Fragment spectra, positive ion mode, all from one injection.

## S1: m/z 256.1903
vs [>50%] at m/z 71.0856 [C5H11+ (loss of C9H15NO3)],126.0549 [C6H8NO2+ (loss of C8H18O)].
s [15-50%] at m/z 57.0702 [C4H9+ (loss of C10H17NO3)],98.0600 [C5H8NO+ (loss of C9H18O2)],127.0389 [C6H7O3+ (loss of C8H19N)].
m [4-15%] at m/z 99.0440 [C5H7O2+ (loss of C9H19NO)],113.1324 [C8H17+ (loss of C6H9NO3)],144.0654 [C6H10NO3+ (loss of C8H16)],214.2528.
w [<4%] at m/z 72.0888,81.0699,95.0855,145.0499,239.1651,240.0961,256.1921 [precursor].
What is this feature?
Likely formula C14H25NO3 ([M+H]+, ion C14H26NO3+). Confidence 0.93. Retention 5.5 min.

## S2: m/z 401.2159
vs [>50%] at m/z 129.0545 [C6H9O3+],201.1120 [C10H17O4+].
s [15-50%] at m/z 55.0545 [C4H7+],101.0597 [C5H9O2+],111.0440 [C6H7O2+],147.0651 [C6H11O4+],183.1015 [C10H15O3+].
m [4-15%] at m/z 83.0490 [C5H7O+],83.0855 [C6H11+],97.1011 [C7H13+],125.0960 [C8H13O+],202.1154,255.1588 [C14H23O4+ (loss of C6H10O4)],329.1591 [C16H25O7+ (loss of C4H8O)],401.2177 [precursor].
w [<4%] at m/z 73.0647,111.0803,130.0579,148.0683,175.0966,189.1121,227.1273,311.1487.
Annotation?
Composition C20H33O8+; not identified further. Likely class: Carboxylic acids and derivatives. Confidence 1.00. Retention 5.6 min.

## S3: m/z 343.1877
vs [>50%] at m/z 57.0701 [C4H9+],98.9841 [H4O4P+],101.0961 [C6H13O+],143.0103 [C2H8O5P+],243.0990 [C8H20O6P+ (loss of C6H12O)].
s [15-50%] at m/z 55.0545 [C4H7+],83.0854 [C6H11+],124.9998 [C2H6O4P+],163.0752 [C10H11O2+ (loss of C4H21O5P)],199.0728 [C6H16O5P+ (loss of C8H16O2)],343.1854 [precursor].
m [4-15%] at m/z 59.0494 [C3H7O+],85.0283 [C4H5O2+],89.0596 [C4H9O2+],105.0335 [C7H5O+],142.1225,169.0258 [C4H10O5P+ (loss of C10H22O2)],187.0365 [C4H12O6P+ (loss of C10H20O)],240.2319,244.1024,299.1619 [C12H28O6P+ (loss of C2H4O)].
w [<4%] at m/z 58.0735,81.0698,95.0855,102.0992,109.1011,121.1010,139.1116,145.1223,186.2215,202.1803,225.0880.
Which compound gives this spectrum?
Likely formula C14H31O7P ([M+H]+, ion C14H32O7P+). Likely class: Organic phosphoric acids and derivatives. Confidence 0.95. Retention 5.6 min.
Structure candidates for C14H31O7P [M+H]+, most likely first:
- bis(2-butoxyethyl) 2-hydroxyethyl phosphate, CCCCOCCOP(=O)(OCCO)OCCOCCCC (30%)
- CCCCOCCOCCOP(=O)(O)OCCOCCCC (in silico) (11%)
- none of these (59%)

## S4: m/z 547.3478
vs [>50%] at m/z 97.1011 [C7H13+],125.0960 [C8H13O+],189.1120 [C9H17O4+],387.2374 [C20H35O7+ (loss of C8H16O3)].
s [15-50%] at m/z 55.0545 [C4H7+],83.0855 [C6H11+],107.0855 [C8H11+],143.1066 [C8H15O2+],217.1432 [C11H21O4+],227.1275 [C12H19O4+],245.1381 [C12H21O5+],359.2425 [C19H35O6+ (loss of C9H16O4)],369.2266 [C20H33O6+ (loss of C8H18O4)],511.3268 [C28H47O8+ (loss of 2 H2O)],529.3371 [C28H49O9+ (loss of H2O)].
m [4-15%] at m/z 67.0543 [C5H7+],69.0335 [C4H5O+],69.0699 [C5H9+],79.0542 [C6H7+],81.0699 [C6H9+],126.0994,135.0804 [C9H11O+],153.0909 [C9H13O2+],171.1014 [C9H15O3+],199.1327 [C11H19O3+],267.1953 [C16H27O3+],285.2057 [C16H29O4+],295.1897 [C17H27O4+],341.2322 [C19H33O5+],388.2408,530.3414.
w [<4%] at m/z 83.0490,89.0596,190.1155,360.2465,370.2297.
Identity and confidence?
Likely formula C28H50O10 ([M+H]+, ion C28H51O10+). Confidence 0.85. Retention 5.6 min.

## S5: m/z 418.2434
vs [>50%] at m/z 129.0545 [C6H9O3+],201.1120 [C10H17O4+].
s [15-50%] at m/z 111.0440 [C6H7O2+],147.0651 [C6H11O4+],183.1015 [C10H15O3+],229.1433 [C12H21O4+ (loss of C8H15NO4)],401.2166 [C20H33O8+ (loss of NH3)].
m [4-15%] at m/z 55.0545 [C4H7+],101.0597 [C5H9O2+],109.1012 [C8H13+],173.1173 [C9H17O3+],202.1154,255.1588 [C14H23O4+ (loss of C6H13NO4)],329.1592 [C16H25O7+ (loss of C4H11NO)],383.2441,402.2197.
w [<4%] at m/z 67.0543,83.0491,311.1486.
Best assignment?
Composition C20H36NO8+; not identified further. Confidence 1.00. Retention 5.6 min.

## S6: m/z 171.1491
vs [>50%] at m/z 89.0709 [C3H9N2O+ (loss of C6H10)],171.1491 [precursor].
s [15-50%] at m/z 72.0444 [C3H6NO+ (loss of C6H13N)].
m [4-15%] at m/z 83.0855 [C6H11+ (loss of C3H8N2O)],84.0444 [C4H6NO+ (loss of C5H13N)],130.0498,148.0183,148.9768.
w [<4%] at m/z 55.0545 [C4H7+ (loss of C5H12N2O)],57.0702,69.0700 [C5H9+ (loss of C4H10N2O)],71.0492,79.0543,81.0699,90.0742,93.0698,97.0076,97.1012 [C7H13+ (loss of C2H6N2O)],99.0440,100.1121,107.0856 [C8H11+ (loss of CH8N2O)],109.1013,111.0806,120.0235,125.0960 [C8H13O+ (loss of CH6N2)],125.9611,130.0078,130.0862,130.1589,130.9665,135.0800,135.1168,153.0909,153.1272.
Annotation?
Likely formula C9H18N2O ([M+H]+, ion C9H19N2O+). Confidence 0.91. Retention 5.6 min.
Structure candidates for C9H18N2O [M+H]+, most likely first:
- 3-Cyclohexyl-1,1-dimethylurea, CN(C)C(=O)NC1CCCCC1 (14%)
- none of these (86%)

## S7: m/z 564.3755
vs [>50%] at m/z 97.1012 [C7H13+],100.1120,125.0960 [C8H13O+],144.1382,189.1121 [C9H17O4+],387.2377 [C20H35O7+ (loss of C8H19NO3)].
s [15-50%] at m/z 55.0546 [C4H7+],59.0494 [C3H7O+],67.0544 [C5H7+],81.0698 [C6H9+],83.0855 [C6H11+],89.0597 [C4H9O2+],95.0872,107.0855 [C8H11+],133.0860 [C6H13O3+],143.1068 [C8H15O2+],188.1641 [C10H22NO2+],217.1431 [C11H21O4+],227.1274 [C12H19O4+],245.1378 [C12H21O5+],359.2430 [C19H35O6+],369.2267,511.3261 [C28H47O8+ (loss of 2 H2O + NH3)],529.3412.
m [4-15%] at m/z 79.0542 [C6H7+],87.0442 [C4H7O2+],109.1013 [C8H13+],117.1005,123.0415,123.0803 [C8H11O+],135.0807 [C9H11O+],139.1129,153.0906 [C9H13O2+],159.1267,183.1395,421.2557.
What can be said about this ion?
Composition C28H54NO10+; not identified further. Confidence 0.98. Retention 5.6 min.

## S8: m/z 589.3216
vs [>50%] at m/z 125.0960 [C8H13O+],189.1121 [C9H17O4+],227.1276 [C12H19O4+],401.2166 [C20H33O8+ (loss of C9H16O4)].
s [15-50%] at m/z 83.0855 [C6H11+],97.1012 [C7H13+],111.0804 [C7H11O+],153.0909 [C9H13O2+],175.0964 [C8H15O4+],213.1120 [C11H17O4+],383.2060 [C20H31O7+],397.2217 [C21H33O7+ (loss of C8H16O5)],415.2323 [C21H35O8+ (loss of C8H14O4)],553.3007 [C29H45O10+ (loss of 2 H2O)],571.3104 [C29H47O11+ (loss of H2O)].
m [4-15%] at m/z 55.0545 [C4H7+],67.0543 [C5H7+],69.0699 [C5H9+],107.0855 [C8H11+],135.0803 [C9H11O+],139.0753 [C8H11O2+],143.1065 [C8H15O2+],157.0858 [C8H13O3+],171.1013 [C9H15O3+],203.1065 [C13H15O2+],228.1310,231.1225 [C11H19O5+],245.1381 [C12H21O5+],365.1951 [C20H29O6+],379.2110 [C21H31O6+],384.2092,402.2196,535.2902 [C29H43O9+ (loss of 3 H2O)],554.3029.
w [<4%] at m/z 93.0697,572.3140.
Best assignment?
Composition C29H49O12+; not identified further. Likely class: Glycerolipids. Confidence 1.00. Retention 5.6 min.

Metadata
Source given for the study: built environment
Acquired on: Q Exactive
Study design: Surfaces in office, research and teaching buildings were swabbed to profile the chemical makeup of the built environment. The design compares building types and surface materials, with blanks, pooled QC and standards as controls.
Method: C18 positive ESI Q Exactive Plus
Surface location: floor_addIfOfficeOrLab
Setting: teaching building
Material: metal surface swab
Extract: 50% ethanol
Project: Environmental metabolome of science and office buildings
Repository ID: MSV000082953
